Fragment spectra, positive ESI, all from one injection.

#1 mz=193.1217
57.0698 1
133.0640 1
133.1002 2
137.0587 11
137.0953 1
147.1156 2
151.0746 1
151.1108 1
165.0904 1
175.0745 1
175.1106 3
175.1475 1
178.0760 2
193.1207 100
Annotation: The ion is C12H17O2+. (p = 1.00). Elutes at 9.4 min.
Peak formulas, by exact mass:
- 57.0698: C4H9+
- 133.0640: C9H9O+ (C3H8O lost)
- 133.1002: C10H13+ (C2H4O2 lost)
- 137.0587: C8H9O2+ (C4H8 lost)
- 137.0953: C9H13O+ (C3H4O lost)
- 147.1156: C11H15+ (CH2O2 lost)
- 151.0746: C9H11O2+ (C3H6 lost)
- 151.1108: C10H15O+ (C2H2O lost)
- 165.0904: C10H13O2+ (C2H4 lost)
- 175.1106: C12H15O+ (H2O lost)
- 193.1207: C12H17O2+ (precursor)

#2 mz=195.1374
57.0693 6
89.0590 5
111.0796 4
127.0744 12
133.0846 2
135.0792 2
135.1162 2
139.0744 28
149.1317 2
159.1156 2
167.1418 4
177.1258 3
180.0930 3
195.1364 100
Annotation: The ion is C12H19O2+. (p = 1.00). Elutes at 9.2 min.
Peak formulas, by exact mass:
- 57.0693: C4H9+
- 111.0796: C7H11O+ (C5H8O lost)
- 127.0744: C7H11O2+ (C5H8 lost)
- 135.0792: C9H11O+ (C3H8O lost)
- 135.1162: C10H15+ (C2H4O2 lost)
- 139.0744: C8H11O2+ (C4H8 lost)
- 149.1317: C11H17+ (CH2O2 lost)
- 159.1156: C12H15+ (2 H2O lost)
- 167.1418: C11H19O+ (CO lost)
- 177.1258: C12H17O+ (H2O lost)
- 195.1364: C12H19O2+ (precursor)

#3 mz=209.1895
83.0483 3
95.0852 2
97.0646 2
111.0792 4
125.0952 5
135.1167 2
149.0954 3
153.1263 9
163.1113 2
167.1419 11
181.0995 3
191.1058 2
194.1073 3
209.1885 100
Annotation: The ion is C14H25O+. Likely class: Organooxygen compounds. (p = 1.00). Elutes at 9.5 min.
Peak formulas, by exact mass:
- 83.0483: C5H7O+
- 95.0852: C7H11+
- 97.0646: C6H9O+
- 111.0792: C7H11O+ (C7H14 lost)
- 125.0952: C8H13O+ (C6H12 lost)
- 135.1167: C10H15+ (C4H10O lost)
- 153.1263: C10H17O+ (C4H8 lost)
- 167.1419: C11H19O+ (C3H6 lost)
- 209.1885: C14H25O+ (precursor)
Possible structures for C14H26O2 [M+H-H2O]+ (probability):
- 20% 2,4,7,9-Tetramethyl-5-decyne-4,7-diol, CC(C)CC(C)(O)C#CC(C)(O)CC(C)C
- 80% other

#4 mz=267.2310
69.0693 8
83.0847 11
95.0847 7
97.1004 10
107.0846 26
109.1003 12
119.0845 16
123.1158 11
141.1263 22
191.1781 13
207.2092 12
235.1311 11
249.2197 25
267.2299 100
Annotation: The ion is C17H31O2+. (p = 0.99). Elutes at 9.6 min.
Peak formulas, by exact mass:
- 69.0693: C5H9+
- 83.0847: C6H11+
- 95.0847: C7H11+
- 97.1004: C7H13+
- 107.0846: C8H11+
- 109.1003: C8H13+
- 119.0845: C9H11+
- 123.1158: C9H15+
- 141.1263: C9H17O+
- 191.1781: C14H23+ (C3H8O2 lost)
- 207.2092: C15H27+ (C2H4O2 lost)
- 249.2197: C17H29O+ (H2O lost)
- 267.2299: C17H31O2+ (precursor)

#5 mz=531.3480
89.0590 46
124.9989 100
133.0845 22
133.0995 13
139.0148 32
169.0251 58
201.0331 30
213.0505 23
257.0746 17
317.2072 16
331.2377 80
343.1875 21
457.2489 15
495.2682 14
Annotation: Ion C26H52NaO9+, likely [M+Na]+ of C26H52O9; structure open. Another ion of the same compound would help confirm this. (p = 0.91). Elutes at 9.8 min.
Peak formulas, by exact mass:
- 89.0590: C4H9O2+
- 133.0845: C6H13O3+
- 133.0995: C10H13+

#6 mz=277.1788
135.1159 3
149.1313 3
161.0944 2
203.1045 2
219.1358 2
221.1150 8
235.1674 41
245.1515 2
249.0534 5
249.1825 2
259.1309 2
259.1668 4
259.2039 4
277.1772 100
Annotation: The ion is C17H25O3+. (p = 0.99). Elutes at 9.5 min.
Peak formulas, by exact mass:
- 135.1159: C10H15+
- 149.1313: C11H17+
- 161.0944: C11H13O+
- 203.1045: C13H15O2+ (C4H10O lost)
- 219.1358: C14H19O2+ (C3H6O lost)
- 221.1150: C13H17O3+ (C4H8 lost)
- 235.1674: C15H23O2+ (C2H2O lost)
- 245.1515: C16H21O2+ (CH4O lost)
- 249.1825: C16H25O2+ (CO lost)
- 259.1668: C17H23O2+ (H2O lost)
- 277.1772: C17H25O3+ (precursor)

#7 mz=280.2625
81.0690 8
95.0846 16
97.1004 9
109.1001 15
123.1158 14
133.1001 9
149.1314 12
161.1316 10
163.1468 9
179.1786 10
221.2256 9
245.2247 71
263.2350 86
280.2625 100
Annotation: The ion is C18H34NO+. (p = 1.00). Elutes at 9.7 min.
Peak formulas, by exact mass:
- 81.0690: C6H9+
- 95.0846: C7H11+
- 97.1004: C7H13+
- 109.1001: C8H13+
- 123.1158: C9H15+
- 133.1001: C10H13+
- 149.1314: C11H17+
- 163.1468: C12H19+
- 179.1786: C13H23+
- 221.2256: C16H29+ (C2H5NO lost)
- 245.2247: C18H29+ (H2O + NH3 lost)
- 263.2350: C18H31O+ (NH3 lost)
- 280.2625: C18H34NO+ (precursor)

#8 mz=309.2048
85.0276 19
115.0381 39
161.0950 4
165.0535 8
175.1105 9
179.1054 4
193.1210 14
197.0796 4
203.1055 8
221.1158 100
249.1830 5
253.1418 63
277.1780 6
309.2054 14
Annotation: The ion is C18H29O4+. (p = 0.99). Elutes at 9.3 min.
Peak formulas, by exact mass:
- 85.0276: C4H5O2+
- 115.0381: C5H7O3+
- 165.0535: C9H9O3+
- 175.1105: C12H15O+
- 179.1054: C11H15O2+
- 193.1210: C12H17O2+
- 197.0796: C10H13O4+
- 221.1158: C13H17O3+ (C5H12O lost)
- 249.1830: C16H25O2+ (C2H4O2 lost)
- 253.1418: C14H21O4+ (C4H8 lost)
- 277.1780: C17H25O3+ (CH4O lost)
- 309.2054: C18H29O4+ (precursor)

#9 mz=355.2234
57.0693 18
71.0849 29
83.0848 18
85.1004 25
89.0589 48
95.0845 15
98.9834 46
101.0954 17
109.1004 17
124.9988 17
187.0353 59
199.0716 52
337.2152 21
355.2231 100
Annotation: Ion C16H36O6P+, likely [M+H]+ of C16H35O6P; structure open. (p = 0.94). Elutes at 9.5 min.
Peak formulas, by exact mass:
- 57.0693: C4H9+
- 71.0849: C5H11+
- 83.0848: C6H11+
- 85.1004: C6H13+
- 89.0589: C4H9O2+
- 95.0845: C7H11+
- 98.9834: H4O4P+
- 101.0954: C6H13O+
- 109.1004: C8H13+
- 124.9988: C2H6O4P+
- 187.0353: C4H12O6P+
- 199.0716: C6H16O5P+
- 355.2231: C16H36O6P+ (precursor)
Possible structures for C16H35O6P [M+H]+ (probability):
- 8% CCCCCCCCCCCCOP(=O)(O)OCCOCCO (in silico)
- 6% 2-(2-dodecoxyethoxy)ethyl dihydrogen phosphate, CCCCCCCCCCCCOCCOCCOP(=O)(O)O
- 4% bis(2-hexoxyethyl) hydrogen phosphate, CCCCCCOCCOP(=O)(O)OCCOCCCCCC
- 82% other

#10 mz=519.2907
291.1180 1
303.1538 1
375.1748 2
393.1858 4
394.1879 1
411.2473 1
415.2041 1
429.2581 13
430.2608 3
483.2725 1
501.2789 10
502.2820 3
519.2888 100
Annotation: Ion C27H44NaO8+, likely [M+Na]+ of C27H44O8; structure open. (p = 0.99). Elutes at 9.4 min.
Peak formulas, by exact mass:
- 291.1180: C14H20NaO5+
- 303.1538: C16H24NaO4+
- 375.1748: C19H28NaO6+
- 393.1858: C19H30NaO7+
- 411.2473: C24H36NaO4+
- 429.2581: C24H38NaO5+ (C3H6O3 lost)
- 501.2789: C27H42NaO7+ (H2O lost)
- 519.2888: C27H44NaO8+ (precursor)

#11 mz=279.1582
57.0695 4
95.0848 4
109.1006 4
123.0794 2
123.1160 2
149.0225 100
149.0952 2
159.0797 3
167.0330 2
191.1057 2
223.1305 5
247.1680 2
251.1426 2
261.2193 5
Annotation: The ion is C16H23O4+. Likely class: Benzene and substituted derivatives. (p = 1.00). Elutes at 9.7 min.
Peak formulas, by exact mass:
- 57.0695: C4H9+
- 149.0225: C8H5O3+
- 223.1305: C13H19O3+ (C3H4O lost)

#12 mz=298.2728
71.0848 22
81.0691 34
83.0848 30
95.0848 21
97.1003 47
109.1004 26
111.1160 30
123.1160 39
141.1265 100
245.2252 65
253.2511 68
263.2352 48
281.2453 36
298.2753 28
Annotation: The ion is C18H36NO2+. (p = 0.98). Elutes at 9.6 min.
Peak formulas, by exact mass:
- 71.0848: C5H11+
- 81.0691: C6H9+
- 83.0848: C6H11+
- 95.0848: C7H11+
- 97.1003: C7H13+
- 109.1004: C8H13+
- 111.1160: C8H15+
- 123.1160: C9H15+
- 141.1265: C9H17O+
- 245.2252: C18H29+ (2 H2O + NH3 lost)
- 253.2511: C17H33O+ (CH3NO lost)
- 263.2352: C18H31O+ (H2O + NH3 lost)
- 281.2453: C18H33O2+ (NH3 lost)
- 298.2753: C18H36NO2+ (precursor)

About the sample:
Source given for the study: environmental samples
Acquired on: LTQ Orbitrap Elite
Material: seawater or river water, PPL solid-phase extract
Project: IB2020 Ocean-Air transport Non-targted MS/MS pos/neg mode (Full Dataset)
